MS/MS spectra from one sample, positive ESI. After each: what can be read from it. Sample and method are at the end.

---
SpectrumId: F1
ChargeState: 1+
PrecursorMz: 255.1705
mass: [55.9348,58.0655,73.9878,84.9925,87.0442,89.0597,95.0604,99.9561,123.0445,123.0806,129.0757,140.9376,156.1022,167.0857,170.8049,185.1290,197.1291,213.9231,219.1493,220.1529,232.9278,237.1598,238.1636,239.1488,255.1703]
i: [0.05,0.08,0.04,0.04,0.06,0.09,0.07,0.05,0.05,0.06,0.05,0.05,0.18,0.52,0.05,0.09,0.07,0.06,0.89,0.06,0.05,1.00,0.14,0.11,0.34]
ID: Likely formula C13H22N2O3 ([M+H]+, ion C13H23N2O3+). Confidence 0.87. Retention time: 0.6 min.
Assigned peaks: 58.0655: C3H8N+; 73.9878: CNO3+; 84.9925: C3HO3+; 87.0442: C4H7O2+; 95.0604: C5H7N2+; 123.0445: C7H7O2+; 123.0806: C8H11O+; 156.1022: C8H14NO2+ (loss of C5H9NO); 185.1290: C9H17N2O2+ (loss of C4H6O); 197.1291: C10H17N2O2+ (loss of C3H6O); 219.1493: C13H19N2O+ (loss of 2 H2O); 237.1598: C13H21N2O2+ (loss of H2O); 255.1703: precursor

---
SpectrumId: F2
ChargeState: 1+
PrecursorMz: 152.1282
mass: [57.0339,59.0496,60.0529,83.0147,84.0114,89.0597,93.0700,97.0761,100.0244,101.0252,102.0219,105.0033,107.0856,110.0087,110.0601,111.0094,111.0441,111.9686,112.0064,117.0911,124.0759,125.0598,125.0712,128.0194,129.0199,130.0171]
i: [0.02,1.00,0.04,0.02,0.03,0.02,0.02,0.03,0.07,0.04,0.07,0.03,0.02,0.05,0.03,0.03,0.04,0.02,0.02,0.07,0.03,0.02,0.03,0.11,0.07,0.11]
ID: Likely formula C6H14O3 ([M+NH4]+, ion C6H18NO3+). Likely class: Organooxygen compounds. Confidence 0.94. Retention time: 0.7 min.
Chance of each structure for C6H14O3 [M+NH4]+: poly(propylene glycol) macromolecule, CC(O)COC(C)CO, p=0.11; 1,1'-oxydi-2-propanol, CC(O)COCC(C)O, p=0.07; none of these, p=0.82
Assigned peaks: 59.0496: C3H7O+ (loss of C3H11NO2); 117.0911: C6H13O2+ (loss of H2O + NH3)

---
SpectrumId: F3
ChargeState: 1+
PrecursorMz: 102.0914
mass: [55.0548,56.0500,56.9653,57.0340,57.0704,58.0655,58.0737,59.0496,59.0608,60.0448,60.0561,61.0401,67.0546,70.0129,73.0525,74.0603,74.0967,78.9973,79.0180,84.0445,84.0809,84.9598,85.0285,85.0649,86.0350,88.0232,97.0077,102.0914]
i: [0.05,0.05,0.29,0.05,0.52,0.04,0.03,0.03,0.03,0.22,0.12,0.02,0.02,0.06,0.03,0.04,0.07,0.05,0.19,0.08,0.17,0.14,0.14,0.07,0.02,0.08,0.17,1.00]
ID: Ion formula C5H12NO+; adduct and structure open. Confidence 1.00. Retention time: 0.8 min.
Assigned peaks: 55.0548: C4H7+ (loss of CH5NO); 56.0500: C3H6N+ (loss of C2H6O); 57.0340: C3H5O+ (loss of C2H7N); 57.0704: C4H9+ (loss of CH3NO); 58.0655: C3H8N+ (loss of C2H4O); 59.0496: C3H7O+ (loss of C2H5N); 60.0448: C2H6NO+ (loss of C3H6); 67.0546: C5H7+ (loss of H2O + NH3); 74.0603: C3H8NO+ (loss of C2H4); 74.0967: C4H12N+ (loss of CO); 84.0809: C5H10N+ (loss of H2O); 85.0649: C5H9O+ (loss of NH3); 102.0914: precursor

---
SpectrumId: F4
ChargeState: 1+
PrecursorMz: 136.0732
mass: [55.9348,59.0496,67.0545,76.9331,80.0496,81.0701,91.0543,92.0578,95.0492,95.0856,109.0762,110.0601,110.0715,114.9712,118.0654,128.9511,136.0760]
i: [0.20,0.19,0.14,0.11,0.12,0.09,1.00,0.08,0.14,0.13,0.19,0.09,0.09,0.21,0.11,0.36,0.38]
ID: Ion formula C8H10NO+; adduct and structure open. Confidence 0.92. Retention time: 1.0 min.
Assigned peaks: 59.0496: C3H7O+ (loss of C5H3N); 67.0545: C5H7+ (loss of C3H3NO); 80.0496: C5H6N+ (loss of C3H4O); 81.0701: C6H9+ (loss of C2HNO); 91.0543: C7H7+ (loss of CH3NO); 95.0492: C6H7O+ (loss of C2H3N); 110.0601: C6H8NO+ (loss of C2H2); 118.0654: C8H8N+ (loss of H2O); 136.0760: precursor

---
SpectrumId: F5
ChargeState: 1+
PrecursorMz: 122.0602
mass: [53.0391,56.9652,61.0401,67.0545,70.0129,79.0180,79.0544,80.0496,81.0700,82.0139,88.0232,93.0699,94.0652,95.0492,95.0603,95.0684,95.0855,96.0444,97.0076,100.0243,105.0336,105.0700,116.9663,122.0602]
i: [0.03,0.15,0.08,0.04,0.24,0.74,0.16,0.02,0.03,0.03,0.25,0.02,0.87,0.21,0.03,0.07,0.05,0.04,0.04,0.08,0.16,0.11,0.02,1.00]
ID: Ion formula C7H8NO+; adduct and structure open. Confidence 1.00. Retention time: 1.3 min.
Chance of each structure: Benzamide, NC(=O)c1ccccc1 as [M+H]+, p=0.15; Gabaculine, NC1C=CC=C(C(=O)O)C1 as [M+H-H2O]+, p=0.07; NC=C1C=CC=CC1=O as [M+H]+, p=0.03; 6-aminocyclohexa-1,3-diene-1-carboxylic acid, NC1CC=CC=C1C(=O)O as [M+H-H2O]+, p=0.03; none of these, p=0.72
Assigned peaks: 67.0545: C5H7+ (loss of C2HNO); 79.0180: C5H3O+ (loss of C2H5N); 79.0544: C6H7+ (loss of HNCO); 94.0652: C6H8N+ (loss of CO); 95.0492: C6H7O+ (loss of HCN); 96.0444: C5H6NO+ (loss of C2H2); 105.0336: C7H5O+ (loss of NH3); 122.0602: precursor

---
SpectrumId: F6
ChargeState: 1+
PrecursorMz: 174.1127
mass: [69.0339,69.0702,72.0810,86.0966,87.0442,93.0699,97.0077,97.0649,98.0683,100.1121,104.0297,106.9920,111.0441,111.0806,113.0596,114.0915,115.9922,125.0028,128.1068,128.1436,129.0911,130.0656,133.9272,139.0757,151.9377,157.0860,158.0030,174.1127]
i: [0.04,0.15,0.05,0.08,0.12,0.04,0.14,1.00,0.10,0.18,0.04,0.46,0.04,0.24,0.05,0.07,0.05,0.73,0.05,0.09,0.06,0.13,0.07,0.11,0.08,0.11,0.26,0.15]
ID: Ion formula C8H16NO3+; adduct and structure open. Confidence 0.99. Retention time: 1.3 min.
Assigned peaks: 69.0339: C4H5O+; 69.0702: C5H9+; 72.0810: C4H10N+; 86.0966: C5H12N+ (loss of C3H4O3); 87.0442: C4H7O2+ (loss of C4H9NO); 93.0699: C7H9+ (loss of CH7NO3); 97.0649: C6H9O+ (loss of C2H7NO2); 100.1121: C6H14N+ (loss of C2H2O3); 111.0441: C6H7O2+ (loss of C2H9NO); 111.0806: C7H11O+ (loss of CH5NO2); 113.0596: C6H9O2+ (loss of C2H7NO); 114.0915: C6H12NO+ (loss of C2H4O2); 128.1068: C7H14NO+ (loss of CH2O2); 129.0911: C7H13O2+ (loss of CH3NO); 139.0757: C8H11O2+ (loss of H2O + NH3); 157.0860: C8H13O3+ (loss of NH3); 174.1127: precursor

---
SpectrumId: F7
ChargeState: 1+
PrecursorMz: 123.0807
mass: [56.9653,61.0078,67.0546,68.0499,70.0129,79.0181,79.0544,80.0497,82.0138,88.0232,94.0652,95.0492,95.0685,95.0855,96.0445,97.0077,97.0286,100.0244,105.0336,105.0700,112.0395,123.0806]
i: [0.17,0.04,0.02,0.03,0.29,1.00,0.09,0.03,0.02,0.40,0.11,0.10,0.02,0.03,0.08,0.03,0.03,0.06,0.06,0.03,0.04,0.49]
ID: Likely formula C8H10O ([M+H]+, ion C8H11O+). Confidence 0.96. Retention time: 1.4 min.
Assigned peaks: 79.0181: C5H3O+ (loss of C3H8); 79.0544: C6H7+ (loss of C2H4O); 95.0492: C6H7O+ (loss of C2H4); 123.0806: precursor

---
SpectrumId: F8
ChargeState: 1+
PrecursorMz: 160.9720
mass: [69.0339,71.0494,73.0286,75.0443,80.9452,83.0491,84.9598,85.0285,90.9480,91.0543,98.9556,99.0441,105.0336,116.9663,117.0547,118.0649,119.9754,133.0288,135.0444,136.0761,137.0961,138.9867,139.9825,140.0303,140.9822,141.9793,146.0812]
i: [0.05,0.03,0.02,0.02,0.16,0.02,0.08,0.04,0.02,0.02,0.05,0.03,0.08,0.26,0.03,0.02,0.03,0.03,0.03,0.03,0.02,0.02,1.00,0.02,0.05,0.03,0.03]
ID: Unknown. Retention time: 1.7 min.

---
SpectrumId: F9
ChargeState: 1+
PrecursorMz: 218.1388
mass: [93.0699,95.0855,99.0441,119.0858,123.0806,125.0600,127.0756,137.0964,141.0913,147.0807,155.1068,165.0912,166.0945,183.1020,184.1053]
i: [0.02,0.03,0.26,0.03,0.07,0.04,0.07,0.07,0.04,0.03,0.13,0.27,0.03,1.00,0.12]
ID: Ion formula C10H20NO4+; adduct and structure open. Confidence 1.00. Retention time: 1.7 min.
Assigned peaks: 99.0441: C5H7O2+; 123.0806: C8H11O+ (loss of C2H9NO3); 127.0756: C7H11O2+ (loss of C3H9NO2); 137.0964: C9H13O+ (loss of CH7NO3); 141.0913: C8H13O2+ (loss of C2H7NO2); 155.1068: C9H15O2+ (loss of CH5NO2); 165.0912: C10H13O2+ (loss of 2 H2O + NH3); 183.1020: C10H15O3+ (loss of H2O + NH3)

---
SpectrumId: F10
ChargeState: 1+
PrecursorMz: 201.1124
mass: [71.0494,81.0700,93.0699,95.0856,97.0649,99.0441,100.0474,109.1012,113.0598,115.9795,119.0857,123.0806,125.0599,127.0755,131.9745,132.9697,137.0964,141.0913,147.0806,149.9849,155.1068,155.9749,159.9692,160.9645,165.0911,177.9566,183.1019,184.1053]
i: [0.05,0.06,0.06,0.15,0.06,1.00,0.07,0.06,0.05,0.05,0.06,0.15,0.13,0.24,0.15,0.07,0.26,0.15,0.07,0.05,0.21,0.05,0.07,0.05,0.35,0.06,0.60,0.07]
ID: Ion formula C10H17O4+; adduct and structure open. Confidence 1.00. Retention time: 1.8 min.
Assigned peaks: 71.0494: C4H7O+; 81.0700: C6H9+; 93.0699: C7H9+; 95.0856: C7H11+; 97.0649: C6H9O+; 99.0441: C5H7O2+; 109.1012: C8H13+ (loss of C2H4O4); 113.0598: C6H9O2+ (loss of C4H8O2); 119.0857: C9H11+ (loss of CH6O4); 123.0806: C8H11O+ (loss of C2H6O3); 125.0599: C7H9O2+ (loss of C3H8O2); 127.0755: C7H11O2+ (loss of C3H6O2); 137.0964: C9H13O+ (loss of CH2O2 + H2O); 141.0913: C8H13O2+ (loss of C2H4O2); 147.0806: C10H11O+ (loss of 3 H2O); 155.1068: C9H15O2+ (loss of CH2O2); 165.0911: C10H13O2+ (loss of 2 H2O); 183.1019: C10H15O3+ (loss of H2O)

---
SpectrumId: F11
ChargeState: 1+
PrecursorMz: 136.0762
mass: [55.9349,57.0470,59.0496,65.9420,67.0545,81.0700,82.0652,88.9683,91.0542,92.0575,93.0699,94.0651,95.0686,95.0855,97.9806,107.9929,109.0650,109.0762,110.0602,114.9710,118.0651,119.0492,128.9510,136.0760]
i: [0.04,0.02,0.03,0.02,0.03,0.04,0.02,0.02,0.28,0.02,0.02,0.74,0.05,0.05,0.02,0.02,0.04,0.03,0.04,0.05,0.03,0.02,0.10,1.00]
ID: Ion formula C8H10NO+; adduct and structure open. Confidence 1.00. Retention time: 1.8 min.
Assigned peaks: 81.0700: C6H9+ (loss of C2HNO); 91.0542: C7H7+ (loss of CH3NO); 94.0651: C6H8N+ (loss of C2H2O); 109.0650: C7H9O+ (loss of HCN); 110.0602: C6H8NO+ (loss of C2H2); 118.0651: C8H8N+ (loss of H2O); 136.0760: precursor

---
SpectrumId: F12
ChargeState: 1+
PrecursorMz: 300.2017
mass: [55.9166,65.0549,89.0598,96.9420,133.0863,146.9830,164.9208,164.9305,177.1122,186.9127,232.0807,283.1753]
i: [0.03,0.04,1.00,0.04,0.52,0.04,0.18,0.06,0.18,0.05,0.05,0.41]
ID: [M+NH4]+ of C12H26O7: Hexaethylene glycol, OCCOCCOCCOCCOCCOCCO. Likely class: Organooxygen compounds. Confidence 0.97. Retention time: 1.9 min.
Chance of each structure for C12H26O7 [M+NH4]+: Hexaethylene glycol, OCCOCCOCCOCCOCCOCCO, p=0.97; none of these, p=0.03
Assigned peaks: 89.0598: C4H9O2+; 133.0863: C6H13O3+; 283.1753: C12H27O7+ (loss of NH3)

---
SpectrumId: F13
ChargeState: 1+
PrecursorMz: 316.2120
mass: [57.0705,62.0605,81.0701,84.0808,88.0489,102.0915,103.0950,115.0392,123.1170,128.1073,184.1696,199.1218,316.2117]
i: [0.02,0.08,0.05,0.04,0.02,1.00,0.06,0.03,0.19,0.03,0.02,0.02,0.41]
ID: Likely formula C16H29NO5 ([M+H]+, ion C16H30NO5+). Likely class: Fatty Acyls. Confidence 0.90. Retention time: 2.1 min.
Chance of each structure for C16H29NO5 [M+H]+: COC(=O)CCC(=O)OCCN1C(C)(C)CC(O)CC1(C)C, p=0.11; CC1(C)CC(OC(=O)CCCC(=O)O)CC(C)(C)N1CCO (in silico), p=0.03; COC(=O)CCC(=O)OC1CC(C)(C)N(CCO)C(C)(C)C1 (in silico), p=0.03; none of these, p=0.83
Assigned peaks: 62.0605: C2H8NO+; 81.0701: C6H9+; 102.0915: C5H12NO+; 123.1170: C9H15+; 316.2117: precursor

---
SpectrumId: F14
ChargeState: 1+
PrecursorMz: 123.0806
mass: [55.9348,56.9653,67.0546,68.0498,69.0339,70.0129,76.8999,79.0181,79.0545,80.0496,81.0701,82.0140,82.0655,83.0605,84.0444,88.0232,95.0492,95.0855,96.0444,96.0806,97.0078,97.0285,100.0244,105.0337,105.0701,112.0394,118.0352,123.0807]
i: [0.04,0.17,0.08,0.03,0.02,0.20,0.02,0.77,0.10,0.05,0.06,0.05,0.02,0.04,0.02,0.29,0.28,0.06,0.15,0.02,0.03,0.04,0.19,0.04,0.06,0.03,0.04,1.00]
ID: Likely formula C8H10O ([M+H]+, ion C8H11O+). Confidence 0.95. Retention time: 2.1 min.
Assigned peaks: 67.0546: C5H7+ (loss of C3H4O); 79.0181: C5H3O+ (loss of C3H8); 79.0545: C6H7+ (loss of C2H4O); 81.0701: C6H9+ (loss of C2H2O); 95.0492: C6H7O+ (loss of C2H4); 95.0855: C7H11+ (loss of CO); 105.0701: C8H9+ (loss of H2O); 123.0807: precursor

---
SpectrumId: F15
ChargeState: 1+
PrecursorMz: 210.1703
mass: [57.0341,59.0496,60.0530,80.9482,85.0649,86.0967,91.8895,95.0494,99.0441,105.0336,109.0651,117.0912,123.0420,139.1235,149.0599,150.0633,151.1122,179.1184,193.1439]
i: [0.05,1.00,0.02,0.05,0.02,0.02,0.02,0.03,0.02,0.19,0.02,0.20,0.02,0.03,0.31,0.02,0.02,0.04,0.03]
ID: Likely formula C9H20O4 ([M+NH4]+, ion C9H24NO4+). Likely class: Organooxygen compounds. Confidence 0.97. Retention time: 2.2 min.
Chance of each structure for C9H20O4 [M+NH4]+: 2-[2-(2-hydroxypropoxy)propoxy]propan-1-ol, CC(O)COC(C)COC(C)CO, p=0.08; 3-[3-(3-hydroxypropoxy)propoxy]propan-1-ol, OCCCOCCCOCCCO, p=0.08; none of these, p=0.84
Assigned peaks: 57.0341: C3H5O+; 59.0496: C3H7O+; 117.0912: C6H13O2+ (loss of C3H11NO2)

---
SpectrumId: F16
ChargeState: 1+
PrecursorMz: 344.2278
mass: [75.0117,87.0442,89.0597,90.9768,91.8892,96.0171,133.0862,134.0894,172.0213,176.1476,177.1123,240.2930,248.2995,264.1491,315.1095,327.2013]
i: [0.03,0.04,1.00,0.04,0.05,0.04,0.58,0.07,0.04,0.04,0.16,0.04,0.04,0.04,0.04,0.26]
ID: [M+NH4]+ of C14H30O8: heptaethylene glycol, OCCOCCOCCOCCOCCOCCOCCO. Likely class: Organooxygen compounds. Confidence 0.94. Retention time: 2.2 min.
Chance of each structure for C14H30O8 [M+NH4]+: heptaethylene glycol, OCCOCCOCCOCCOCCOCCOCCO, p=0.94; none of these, p=0.06
Assigned peaks: 89.0597: C4H9O2+; 133.0862: C6H13O3+; 177.1123: C8H17O4+; 327.2013: C14H31O8+ (loss of NH3)

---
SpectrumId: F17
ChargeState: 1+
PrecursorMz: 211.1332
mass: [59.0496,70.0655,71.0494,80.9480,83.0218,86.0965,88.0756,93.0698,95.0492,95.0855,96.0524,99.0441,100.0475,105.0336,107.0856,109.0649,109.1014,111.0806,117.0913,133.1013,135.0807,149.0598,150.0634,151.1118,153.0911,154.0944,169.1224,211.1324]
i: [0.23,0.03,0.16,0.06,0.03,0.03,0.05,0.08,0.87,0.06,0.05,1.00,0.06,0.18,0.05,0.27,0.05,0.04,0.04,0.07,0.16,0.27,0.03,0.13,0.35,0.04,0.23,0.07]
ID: Ion formula C12H19O3+; adduct and structure open. Confidence 1.00. Retention time: 2.3 min.
Assigned peaks: 59.0496: C3H7O+; 71.0494: C4H7O+; 93.0698: C7H9+; 95.0492: C6H7O+; 95.0855: C7H11+; 99.0441: C5H7O2+; 105.0336: C7H5O+; 107.0856: C8H11+; 109.0649: C7H9O+; 109.1014: C8H13+; 117.0913: C6H13O2+ (loss of C6H6O); 133.1013: C10H13+ (loss of C2H6O3); 135.0807: C9H11O+ (loss of C3H8O2); 149.0598: C9H9O2+ (loss of C3H10O); 151.1118: C10H15O+ (loss of C2H4O2); 153.0911: C9H13O2+ (loss of C3H6O); 169.1224: C10H17O2+ (loss of C2H2O); 211.1324: precursor

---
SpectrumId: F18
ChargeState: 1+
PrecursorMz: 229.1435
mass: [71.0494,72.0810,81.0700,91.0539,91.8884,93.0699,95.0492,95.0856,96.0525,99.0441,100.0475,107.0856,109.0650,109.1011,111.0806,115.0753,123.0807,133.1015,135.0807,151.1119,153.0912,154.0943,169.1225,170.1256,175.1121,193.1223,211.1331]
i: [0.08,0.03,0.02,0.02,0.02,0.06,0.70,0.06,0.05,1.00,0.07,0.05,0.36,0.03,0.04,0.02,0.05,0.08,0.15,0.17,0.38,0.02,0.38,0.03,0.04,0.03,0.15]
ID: Likely formula C12H20O4 ([M+H]+, ion C12H21O4+). Confidence 0.96. Retention time: 2.3 min.
Assigned peaks: 71.0494: C4H7O+; 93.0699: C7H9+; 95.0492: C6H7O+; 95.0856: C7H11+; 99.0441: C5H7O2+; 107.0856: C8H11+; 109.0650: C7H9O+; 123.0807: C8H11O+; 133.1015: C10H13+ (loss of C2H8O4); 135.0807: C9H11O+ (loss of C3H10O3); 151.1119: C10H15O+ (loss of C2H6O3); 153.0912: C9H13O2+ (loss of C3H8O2); 169.1225: C10H17O2+ (loss of C2H4O2); 211.1331: C12H19O3+ (loss of H2O)

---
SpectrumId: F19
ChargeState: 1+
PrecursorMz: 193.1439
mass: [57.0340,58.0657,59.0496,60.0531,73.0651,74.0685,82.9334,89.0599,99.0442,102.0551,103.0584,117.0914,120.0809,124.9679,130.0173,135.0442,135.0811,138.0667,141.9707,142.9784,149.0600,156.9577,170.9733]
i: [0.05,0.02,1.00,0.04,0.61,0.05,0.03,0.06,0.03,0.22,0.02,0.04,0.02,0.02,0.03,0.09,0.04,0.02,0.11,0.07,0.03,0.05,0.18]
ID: Likely formula C9H20O4 ([M+H]+, ion C9H21O4+). Likely class: Organooxygen compounds. Confidence 0.94. Retention time: 2.3 min.
Assigned peaks: 57.0340: C3H5O+; 59.0496: C3H7O+; 73.0651: C4H9O+; 89.0599: C4H9O2+

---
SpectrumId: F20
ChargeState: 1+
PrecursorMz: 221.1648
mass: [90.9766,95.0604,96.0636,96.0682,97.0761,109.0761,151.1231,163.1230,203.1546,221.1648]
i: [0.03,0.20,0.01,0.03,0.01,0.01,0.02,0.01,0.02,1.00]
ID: Likely formula C13H20N2O ([M+H]+, ion C13H21N2O+). Confidence 0.92. Retention time: 2.4 min.
Assigned peaks: 95.0604: C5H7N2+; 109.0761: C6H9N2+; 151.1231: C9H15N2+ (loss of C4H6O); 163.1230: C10H15N2+ (loss of C3H6O); 203.1546: C13H19N2+ (loss of H2O); 221.1648: precursor

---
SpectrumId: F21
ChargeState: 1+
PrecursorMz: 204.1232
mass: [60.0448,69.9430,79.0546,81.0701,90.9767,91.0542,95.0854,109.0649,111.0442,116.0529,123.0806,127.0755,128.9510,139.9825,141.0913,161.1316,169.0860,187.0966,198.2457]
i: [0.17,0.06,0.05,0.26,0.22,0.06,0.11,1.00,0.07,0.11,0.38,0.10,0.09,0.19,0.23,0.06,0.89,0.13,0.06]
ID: Ion formula C9H18NO4+; adduct and structure open. Confidence 1.00. Retention time: 2.4 min.
Assigned peaks: 79.0546: C6H7+; 81.0701: C6H9+; 91.0542: C7H7+; 95.0854: C7H11+; 109.0649: C7H9O+ (loss of C2H9NO3); 111.0442: C6H7O2+ (loss of C3H11NO2); 123.0806: C8H11O+ (loss of CH7NO3); 127.0755: C7H11O2+ (loss of C2H7NO2); 141.0913: C8H13O2+ (loss of CH5NO2); 169.0860: C9H13O3+ (loss of H2O + NH3); 187.0966: C9H15O4+ (loss of NH3)

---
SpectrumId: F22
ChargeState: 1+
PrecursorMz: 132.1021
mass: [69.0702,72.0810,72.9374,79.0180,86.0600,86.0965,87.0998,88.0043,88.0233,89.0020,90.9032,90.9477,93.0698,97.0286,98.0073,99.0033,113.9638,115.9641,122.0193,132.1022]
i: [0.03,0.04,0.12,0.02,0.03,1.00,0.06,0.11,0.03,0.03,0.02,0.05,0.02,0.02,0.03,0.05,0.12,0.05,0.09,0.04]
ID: Likely formula C6H13NO2 ([M+H]+, ion C6H14NO2+). Likely class: Carboxylic acids and derivatives. Confidence 0.96. Retention time: 2.5 min.
Chance of each structure for C6H13NO2 [M+H]+: Leucine, CC(C)CC(N)C(=O)O, p=0.22; Isoleucine, CCC(C)C(N)C(=O)O, p=0.12; Norleucine, CCCCC(N)C(=O)O, p=0.05; none of these, p=0.61
Assigned peaks: 86.0965: C5H12N+ (loss of CH2O2); 132.1022: precursor

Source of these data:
This injection: blank or medium control
